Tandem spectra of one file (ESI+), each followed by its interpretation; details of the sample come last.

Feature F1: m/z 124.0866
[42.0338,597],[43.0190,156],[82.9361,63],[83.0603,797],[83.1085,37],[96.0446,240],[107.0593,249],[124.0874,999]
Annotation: Composition C6H10N3+; not identified further. Confidence 1.00.
Fragment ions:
- 124.0874 C6H10N3+ (precursor)
- 107.0593 C6H7N2+ (loss of NH3)
- 83.0603 C4H7N2+ (loss of C2H3N)
- 42.0338 C2H4N+ (loss of C4H6N2)

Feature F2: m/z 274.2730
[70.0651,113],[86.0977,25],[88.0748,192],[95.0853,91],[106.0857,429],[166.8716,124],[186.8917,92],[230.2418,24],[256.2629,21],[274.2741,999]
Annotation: Composition C16H36NO2+; not identified further. Confidence 1.00.
Fragment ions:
- 274.2741 C16H36NO2+ (precursor)
- 256.2629 C16H34NO+ (loss of H2O)
- 95.0853 C7H11+

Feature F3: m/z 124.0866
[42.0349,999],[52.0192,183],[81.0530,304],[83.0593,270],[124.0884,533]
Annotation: No confident match or formula.

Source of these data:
Organism: Homo sapiens
Mass spectrometer: 6545 Q-TOF LC/MS
Dataset: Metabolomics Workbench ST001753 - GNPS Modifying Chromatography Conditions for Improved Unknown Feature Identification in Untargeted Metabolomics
